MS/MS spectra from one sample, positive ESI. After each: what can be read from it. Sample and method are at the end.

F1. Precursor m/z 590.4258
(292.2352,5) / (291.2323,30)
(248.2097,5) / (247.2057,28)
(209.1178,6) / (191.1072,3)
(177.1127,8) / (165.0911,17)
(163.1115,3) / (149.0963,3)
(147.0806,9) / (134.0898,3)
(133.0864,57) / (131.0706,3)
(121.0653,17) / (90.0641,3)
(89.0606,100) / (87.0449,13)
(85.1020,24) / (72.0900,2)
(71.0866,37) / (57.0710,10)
C31H60NO9+; most likely C31H56O9 as [M+NH4]+. No structure assigned. Class: Phenol ethers. Estimated probability 0.98. It comes off at 919 s.
Possible structures for C31H56O9 [M+NH4]+ (probability): 42% CCCCCCCCCc1ccc(OCCOCCOCCOCCOCCOCCOCCOCCO)cc1; 7% CCCCCCC(C)(C)c1ccc(OCCOCCOCCOCCOCCOCCOCCOCCO)cc1; 3% CCC(C)CCC(CC)c1ccc(OCCOCCOCCOCCOCCOCCOCCOCCO)cc1; 48% not listed
Fragment ions: 57.0710: C4H9+; 71.0866: C5H11+; 85.1020: C6H13+; 87.0449: C4H7O2+; 121.0653: C8H9O+; 147.0806: C10H11O+; 165.0911: C10H13O2+; 209.1178: C12H17O3+; 247.2057: C17H27O+; 291.2323: C19H31O2+

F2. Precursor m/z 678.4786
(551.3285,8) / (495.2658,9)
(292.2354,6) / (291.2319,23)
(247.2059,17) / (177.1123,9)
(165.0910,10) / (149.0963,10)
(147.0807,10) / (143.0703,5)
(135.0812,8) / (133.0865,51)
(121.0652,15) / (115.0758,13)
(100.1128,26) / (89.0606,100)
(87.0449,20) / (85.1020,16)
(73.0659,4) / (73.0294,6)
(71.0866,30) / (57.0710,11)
The ion is C35H68NO11+. Class: Phenol ethers. Estimated probability 0.99. It comes off at 920 s.
Fragment ions: 57.0710: C4H9+; 71.0866: C5H11+; 73.0294: C3H5O2+; 73.0659: C4H9O+; 85.1020: C6H13+; 87.0449: C4H7O2+; 89.0606: C4H9O2+; 115.0758: C6H11O2+; 121.0652: C8H9O+; 133.0865: C6H13O3+; 135.0812: C9H11O+; 147.0807: C10H11O+; 149.0963: C10H13O+; 165.0910: C10H13O2+; 177.1123: C8H17O4+; 247.2059: C17H27O+; 291.2319: C19H31O2+

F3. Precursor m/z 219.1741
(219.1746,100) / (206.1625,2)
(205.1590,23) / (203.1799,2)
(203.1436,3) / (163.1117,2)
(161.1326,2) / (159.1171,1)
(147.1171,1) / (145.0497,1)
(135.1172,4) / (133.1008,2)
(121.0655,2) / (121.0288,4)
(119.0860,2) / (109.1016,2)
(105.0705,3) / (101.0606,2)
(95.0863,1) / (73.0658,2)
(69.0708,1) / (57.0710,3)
The ion is C15H23O+. Estimated probability 1.00. It comes off at 920 s.
Possible structures for C15H24O2 [M+H-H2O]+ (probability): 12% 2,6-di-tert-butyl-4-methoxyphenol, COc1cc(C(C)(C)C)c(O)c(C(C)(C)C)c1; 10% 3,5-Di-tert-butyl-4-hydroxybenzyl alcohol, CC(C)(C)c1cc(CO)cc(C(C)(C)C)c1O; 78% not listed
Fragment ions: 69.0708: C5H9+; 73.0658: C4H9O+; 95.0863: C7H11+; 105.0705: C8H9+; 109.1016: C8H13+; 119.0860: C9H11+; 121.0655: C8H9O+ (C7H14 lost); 133.1008: C10H13+ (C5H10O lost); 135.1172: C10H15+ (C5H8O lost); 147.1171: C11H15+ (C4H8O lost); 159.1171: C12H15+ (C3H8O lost); 161.1326: C12H17+ (C3H6O lost); 163.1117: C11H15O+ (C4H8 lost); 203.1436: C14H19O+ (CH4 lost); 205.1590: C14H21O+ (CH2 lost); 219.1746: C15H23O+ (precursor)

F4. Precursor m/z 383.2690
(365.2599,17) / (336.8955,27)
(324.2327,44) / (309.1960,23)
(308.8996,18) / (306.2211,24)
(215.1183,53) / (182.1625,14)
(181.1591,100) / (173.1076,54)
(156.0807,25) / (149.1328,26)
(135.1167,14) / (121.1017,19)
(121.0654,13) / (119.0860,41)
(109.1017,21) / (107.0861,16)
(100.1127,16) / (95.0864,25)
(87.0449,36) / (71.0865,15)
Formula only (level 4): ion C24H35N2O2+; adduct uncertain. It comes off at 925 s.
Fragment ions: 71.0865: C5H11+; 87.0449: C4H7O2+; 95.0864: C7H11+; 100.1127: C6H14N+; 107.0861: C8H11+; 109.1017: C8H13+; 119.0860: C9H11+; 121.0654: C8H9O+; 121.1017: C9H13+; 135.1167: C10H15+; 149.1328: C11H17+; 156.0807: C11H10N+; 173.1076: C11H13N2+; 181.1591: C12H21O+; 215.1183: C13H15N2O+; 306.2211: C22H28N+ (C2H7NO2 lost); 309.1960: C20H25N2O+ (C4H10O lost); 324.2327: C22H30NO+ (C2H5NO lost); 365.2599: C24H33N2O+ (H2O lost)

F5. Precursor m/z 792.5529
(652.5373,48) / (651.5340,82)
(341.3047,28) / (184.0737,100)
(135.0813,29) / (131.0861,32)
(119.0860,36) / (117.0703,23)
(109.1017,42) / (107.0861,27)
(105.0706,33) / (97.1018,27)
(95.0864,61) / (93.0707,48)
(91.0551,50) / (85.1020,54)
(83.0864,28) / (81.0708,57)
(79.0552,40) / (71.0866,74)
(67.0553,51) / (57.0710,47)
The ion is C45H79NO8P+. Class: Glycerophospholipids. Estimated probability 1.00. It comes off at 925 s.
Fragment ions: 57.0710: C4H9+; 67.0553: C5H7+; 71.0866: C5H11+; 79.0552: C6H7+; 81.0708: C6H9+; 83.0864: C6H11+; 85.1020: C6H13+; 91.0551: C7H7+; 93.0707: C7H9+; 95.0864: C7H11+; 97.1018: C7H13+; 105.0706: C8H9+; 107.0861: C8H11+; 109.1017: C8H13+; 117.0703: C9H9+; 119.0860: C9H11+; 131.0861: C10H11+; 135.0813: C9H11O+; 184.0737: C5H15NO4P+; 341.3047: C21H41O3+

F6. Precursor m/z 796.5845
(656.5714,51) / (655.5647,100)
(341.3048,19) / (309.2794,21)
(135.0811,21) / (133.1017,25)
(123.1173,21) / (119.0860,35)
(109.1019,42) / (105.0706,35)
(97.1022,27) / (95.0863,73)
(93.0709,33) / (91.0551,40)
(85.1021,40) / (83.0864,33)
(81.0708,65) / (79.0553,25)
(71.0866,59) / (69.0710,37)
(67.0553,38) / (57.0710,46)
Fragments are those of a phosphatidylethanolamine. Mass fits PE 40:4, C45H82NO8P, as [M+H]+. It comes off at 925 s.
Fragment ions: 67.0553: C5H7+; 69.0710: C5H9+; 71.0866: C5H11+; 79.0553: C6H7+; 81.0708: C6H9+; 83.0864: C6H11+; 85.1021: C6H13+; 91.0551: C7H7+; 93.0709: C7H9+; 95.0863: C7H11+; 97.1022: C7H13+; 105.0706: C8H9+; 109.1019: C8H13+; 119.0860: C9H11+; 123.1173: C9H15+; 133.1017: C10H13+; 135.0811: C9H11O+; 309.2794: C20H37O2+; 341.3048: C21H41O3+; 655.5647: C43H75O4+

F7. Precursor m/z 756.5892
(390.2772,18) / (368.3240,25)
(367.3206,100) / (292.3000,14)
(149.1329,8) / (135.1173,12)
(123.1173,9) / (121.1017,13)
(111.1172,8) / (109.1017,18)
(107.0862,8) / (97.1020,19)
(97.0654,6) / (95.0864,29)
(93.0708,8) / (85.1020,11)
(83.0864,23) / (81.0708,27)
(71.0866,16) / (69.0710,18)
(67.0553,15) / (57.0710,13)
C43H83NO7P+; most likely C43H82NO7P as [M+H]+. No structure assigned. Class: Glycerophospholipids. Estimated probability 0.98. It comes off at 926 s.
Fragment ions: 57.0710: C4H9+; 67.0553: C5H7+; 69.0710: C5H9+; 71.0866: C5H11+; 81.0708: C6H9+; 83.0864: C6H11+; 85.1020: C6H13+; 93.0708: C7H9+; 95.0864: C7H11+; 97.0654: C6H9O+; 97.1020: C7H13+; 107.0862: C8H11+; 109.1017: C8H13+; 111.1172: C8H15+; 121.1017: C9H13+; 123.1173: C9H15+; 135.1173: C10H15+; 149.1329: C11H17+; 292.3000: C20H38N+; 367.3206: C23H43O3+; 390.2772: C20H41NO4P+

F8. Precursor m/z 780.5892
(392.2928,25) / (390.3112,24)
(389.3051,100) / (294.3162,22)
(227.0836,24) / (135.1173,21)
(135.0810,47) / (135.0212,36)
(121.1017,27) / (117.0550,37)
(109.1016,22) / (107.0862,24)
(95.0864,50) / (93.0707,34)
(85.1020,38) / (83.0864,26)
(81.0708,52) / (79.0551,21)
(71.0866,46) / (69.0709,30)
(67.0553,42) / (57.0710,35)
The ion is C45H83NO7P+. Class: Glycerophospholipids. Estimated probability 0.99. It comes off at 927 s.
Fragment ions: 67.0553: C5H7+; 69.0709: C5H9+; 71.0866: C5H11+; 79.0551: C6H7+; 81.0708: C6H9+; 83.0864: C6H11+; 85.1020: C6H13+; 93.0707: C7H9+; 95.0864: C7H11+; 107.0862: C8H11+; 109.1016: C8H13+; 117.0550: C5H9O3+; 121.1017: C9H13+; 135.0212: C4H8O3P+; 135.0810: C9H11O+; 135.1173: C10H15+; 227.0836: C11H16O3P+; 294.3162: C20H40N+; 389.3051: C25H41O3+; 392.2928: C20H43NO4P+

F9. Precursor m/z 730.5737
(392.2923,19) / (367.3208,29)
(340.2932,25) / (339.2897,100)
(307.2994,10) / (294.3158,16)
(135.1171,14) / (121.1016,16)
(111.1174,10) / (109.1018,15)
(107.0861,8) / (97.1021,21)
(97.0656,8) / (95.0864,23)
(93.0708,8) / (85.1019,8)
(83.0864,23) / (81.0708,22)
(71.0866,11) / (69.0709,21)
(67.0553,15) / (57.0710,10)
The ion is C41H81NO7P+. Class: Glycerophospholipids. Estimated probability 1.00. It comes off at 928 s.
Fragment ions: 67.0553: C5H7+; 69.0709: C5H9+; 71.0866: C5H11+; 81.0708: C6H9+; 83.0864: C6H11+; 85.1019: C6H13+; 93.0708: C7H9+; 95.0864: C7H11+; 97.0656: C6H9O+; 97.1021: C7H13+; 107.0861: C8H11+; 109.1018: C8H13+; 111.1174: C8H15+; 121.1016: C9H13+; 135.1171: C10H15+; 294.3158: C20H40N+; 307.2994: C21H39O+; 339.2897: C21H39O3+; 367.3208: C23H43O3+; 392.2923: C20H43NO4P+

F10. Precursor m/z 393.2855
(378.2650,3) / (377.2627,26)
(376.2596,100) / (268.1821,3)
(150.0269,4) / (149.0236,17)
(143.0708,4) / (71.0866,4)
Ion formula probably C21H37N4O3+. Estimated probability 0.64. It comes off at 931 s.
Possible structures for C21H33N3O3 [M+NH4]+ (probability): 25% CC(C)(C)C(=O)Nc1cc(NC(=O)C(C)(C)C)cc(NC(=O)C(C)(C)C)c1; 75% not listed
Fragment ions: 71.0866: C5H11+; 149.0236: C8H5O3+; 376.2596: C21H34N3O3+ (NH3 lost)

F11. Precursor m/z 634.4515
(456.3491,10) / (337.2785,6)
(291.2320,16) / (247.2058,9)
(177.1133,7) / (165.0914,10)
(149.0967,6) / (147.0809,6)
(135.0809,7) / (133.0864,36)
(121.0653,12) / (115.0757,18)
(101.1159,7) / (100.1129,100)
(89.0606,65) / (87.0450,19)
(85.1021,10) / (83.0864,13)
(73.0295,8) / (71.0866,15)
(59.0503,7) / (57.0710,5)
The ion is C33H64NO10+. Estimated probability 1.00. It comes off at 935 s.
Fragment ions: 57.0710: C4H9+; 71.0866: C5H11+; 73.0295: C3H5O2+; 83.0864: C6H11+; 85.1021: C6H13+; 87.0450: C4H7O2+; 89.0606: C4H9O2+; 115.0757: C6H11O2+; 121.0653: C8H9O+; 133.0864: C6H13O3+; 135.0809: C9H11O+; 147.0809: C10H11O+; 149.0967: C10H13O+; 165.0914: C10H13O2+; 177.1133: C8H17O4+; 247.2058: C17H27O+; 291.2320: C19H31O2+

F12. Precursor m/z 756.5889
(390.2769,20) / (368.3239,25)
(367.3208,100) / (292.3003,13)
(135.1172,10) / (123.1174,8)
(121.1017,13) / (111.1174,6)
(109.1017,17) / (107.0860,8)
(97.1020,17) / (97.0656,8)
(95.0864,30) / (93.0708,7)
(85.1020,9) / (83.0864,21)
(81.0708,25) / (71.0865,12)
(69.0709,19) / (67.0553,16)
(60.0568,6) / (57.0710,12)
C43H83NO7P+; most likely C43H82NO7P as [M+H]+. No structure assigned. Class: Glycerophospholipids. Estimated probability 0.98. It comes off at 936 s.
Fragment ions: 57.0710: C4H9+; 67.0553: C5H7+; 69.0709: C5H9+; 71.0865: C5H11+; 81.0708: C6H9+; 83.0864: C6H11+; 85.1020: C6H13+; 93.0708: C7H9+; 95.0864: C7H11+; 97.0656: C6H9O+; 97.1020: C7H13+; 107.0860: C8H11+; 109.1017: C8H13+; 111.1174: C8H15+; 121.1017: C9H13+; 123.1174: C9H15+; 135.1172: C10H15+; 292.3003: C20H38N+; 367.3208: C23H43O3+; 390.2769: C20H41NO4P+

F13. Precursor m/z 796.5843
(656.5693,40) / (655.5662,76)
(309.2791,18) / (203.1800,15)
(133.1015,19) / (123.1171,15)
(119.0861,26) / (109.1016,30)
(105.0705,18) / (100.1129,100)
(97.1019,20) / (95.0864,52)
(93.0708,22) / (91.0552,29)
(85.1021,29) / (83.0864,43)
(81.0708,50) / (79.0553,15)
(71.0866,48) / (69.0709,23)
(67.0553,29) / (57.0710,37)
PE 40:4, C45H82NO8P, [M+H]+; phosphatidylethanolamine by its class-specific fragments. It comes off at 936 s.
Fragment ions: 67.0553: C5H7+; 69.0709: C5H9+; 71.0866: C5H11+; 79.0553: C6H7+; 81.0708: C6H9+; 83.0864: C6H11+; 85.1021: C6H13+; 91.0552: C7H7+; 93.0708: C7H9+; 95.0864: C7H11+; 97.1019: C7H13+; 100.1129: C6H14N+; 105.0705: C8H9+; 109.1016: C8H13+; 119.0861: C9H11+; 123.1171: C9H15+; 133.1015: C10H13+; 203.1800: C15H23+; 309.2791: C20H37O2+; 655.5662: C43H75O4+

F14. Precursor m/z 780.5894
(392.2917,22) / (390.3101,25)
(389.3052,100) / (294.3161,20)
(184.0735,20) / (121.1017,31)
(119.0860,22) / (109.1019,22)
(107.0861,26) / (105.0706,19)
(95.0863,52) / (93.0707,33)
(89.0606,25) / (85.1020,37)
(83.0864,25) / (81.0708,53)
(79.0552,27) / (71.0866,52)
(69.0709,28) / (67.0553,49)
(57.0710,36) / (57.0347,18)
The ion is C45H83NO7P+. Class: Glycerophospholipids. Estimated probability 0.96. It comes off at 938 s.
Fragment ions: 57.0710: C4H9+; 67.0553: C5H7+; 69.0709: C5H9+; 71.0866: C5H11+; 79.0552: C6H7+; 81.0708: C6H9+; 83.0864: C6H11+; 85.1020: C6H13+; 93.0707: C7H9+; 95.0863: C7H11+; 105.0706: C8H9+; 107.0861: C8H11+; 109.1019: C8H13+; 119.0860: C9H11+; 121.1017: C9H13+; 184.0735: C5H15NO4P+; 294.3161: C20H40N+; 389.3052: C25H41O3+; 392.2917: C20H43NO4P+

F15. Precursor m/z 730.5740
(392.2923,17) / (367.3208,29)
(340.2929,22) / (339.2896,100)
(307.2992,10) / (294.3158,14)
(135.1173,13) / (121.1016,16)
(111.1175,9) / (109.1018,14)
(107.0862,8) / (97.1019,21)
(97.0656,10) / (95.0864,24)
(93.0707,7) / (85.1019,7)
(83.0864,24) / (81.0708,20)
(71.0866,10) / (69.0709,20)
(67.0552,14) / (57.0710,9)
The ion is C41H81NO7P+. Class: Glycerophospholipids. Estimated probability 1.00. It comes off at 939 s.
Fragment ions: 57.0710: C4H9+; 67.0552: C5H7+; 69.0709: C5H9+; 71.0866: C5H11+; 81.0708: C6H9+; 83.0864: C6H11+; 85.1019: C6H13+; 93.0707: C7H9+; 95.0864: C7H11+; 97.0656: C6H9O+; 97.1019: C7H13+; 107.0862: C8H11+; 109.1018: C8H13+; 111.1175: C8H15+; 121.1016: C9H13+; 135.1173: C10H15+; 294.3158: C20H40N+; 307.2992: C21H39O+; 339.2896: C21H39O3+; 367.3208: C23H43O3+; 392.2923: C20H43NO4P+

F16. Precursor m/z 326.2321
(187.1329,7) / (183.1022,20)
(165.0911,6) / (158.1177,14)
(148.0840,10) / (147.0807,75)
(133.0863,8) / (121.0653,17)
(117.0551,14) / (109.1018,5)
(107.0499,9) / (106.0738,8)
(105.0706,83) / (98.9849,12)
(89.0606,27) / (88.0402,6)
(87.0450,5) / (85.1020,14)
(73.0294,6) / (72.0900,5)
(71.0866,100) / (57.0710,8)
C18H32NO4+; most likely C18H28O4 as [M+NH4]+. No structure assigned. Estimated probability 0.91. It comes off at 939 s.
Fragment ions: 57.0710: C4H9+; 71.0866: C5H11+; 73.0294: C3H5O2+; 85.1020: C6H13+; 87.0450: C4H7O2+; 105.0706: C8H9+; 107.0499: C7H7O+; 109.1018: C8H13+; 117.0551: C5H9O3+; 121.0653: C8H9O+; 147.0807: C10H11O+; 158.1177: C8H16NO2+; 165.0911: C10H13O2+; 183.1022: C10H15O3+; 187.1329: C10H19O3+

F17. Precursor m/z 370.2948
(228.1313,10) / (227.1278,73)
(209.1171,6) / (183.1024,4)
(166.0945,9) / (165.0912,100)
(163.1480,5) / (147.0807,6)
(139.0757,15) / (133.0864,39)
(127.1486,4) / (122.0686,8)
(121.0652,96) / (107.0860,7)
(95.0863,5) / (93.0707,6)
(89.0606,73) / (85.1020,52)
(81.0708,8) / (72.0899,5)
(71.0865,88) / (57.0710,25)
C21H40NO4+; most likely C21H36O4 as [M+NH4]+. No structure assigned. Estimated probability 0.95. It comes off at 941 s.
Possible structures for C21H36O4 [M+NH4]+ (probability): 30% CCCCCCC(C)(C)c1ccc(OCCOCCOCCO)cc1; 70% not listed
Fragment ions: 57.0710: C4H9+; 71.0865: C5H11+; 81.0708: C6H9+; 85.1020: C6H13+; 93.0707: C7H9+; 95.0863: C7H11+; 107.0860: C8H11+; 121.0652: C8H9O+; 127.1486: C9H19+; 139.0757: C8H11O2+; 147.0807: C10H11O+; 163.1480: C12H19+; 165.0912: C10H13O2+; 183.1024: C10H15O3+; 227.1278: C12H19O4+

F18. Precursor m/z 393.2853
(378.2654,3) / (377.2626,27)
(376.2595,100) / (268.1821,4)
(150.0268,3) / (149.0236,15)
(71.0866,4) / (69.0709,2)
Ion formula probably C21H37N4O3+. Estimated probability 0.64. It comes off at 942 s.
Possible structures for C21H33N3O3 [M+NH4]+ (probability): 25% CC(C)(C)C(=O)Nc1cc(NC(=O)C(C)(C)C)cc(NC(=O)C(C)(C)C)c1; 75% not listed
Fragment ions: 149.0236: C8H5O3+; 376.2595: C21H34N3O3+ (NH3 lost)

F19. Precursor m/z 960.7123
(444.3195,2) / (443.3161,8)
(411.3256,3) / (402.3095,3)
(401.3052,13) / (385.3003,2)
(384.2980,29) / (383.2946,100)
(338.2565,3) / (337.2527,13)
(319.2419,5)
No annotation. It comes off at 943 s.

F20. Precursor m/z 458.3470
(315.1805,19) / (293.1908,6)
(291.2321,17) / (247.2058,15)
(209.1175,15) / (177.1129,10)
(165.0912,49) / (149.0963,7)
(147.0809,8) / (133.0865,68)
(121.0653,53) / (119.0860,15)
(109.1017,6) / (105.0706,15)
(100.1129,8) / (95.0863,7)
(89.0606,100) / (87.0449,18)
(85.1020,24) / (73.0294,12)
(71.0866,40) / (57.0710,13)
The ion is C25H48NO6+. Class: Benzene and substituted derivatives. Estimated probability 1.00. It comes off at 946 s.
Fragment ions: 71.0866: C5H11+; 73.0294: C3H5O2+; 85.1020: C6H13+; 87.0449: C4H7O2+; 95.0863: C7H11+; 105.0706: C8H9+; 109.1017: C8H13+; 119.0860: C9H11+; 121.0653: C8H9O+; 147.0809: C10H11O+; 149.0963: C10H13O+; 165.0912: C10H13O2+; 209.1175: C12H17O3+; 247.2058: C17H27O+; 315.1805: C16H27O6+

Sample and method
Species: Fusarium fujikuroi
Acquired on: Q Exactive
Sample: treatment: unconditioned medium control; material: culture extract; medium: high-nitrogen ICI medium (60 mM NH4NO3)
Title: Fusarium
Repository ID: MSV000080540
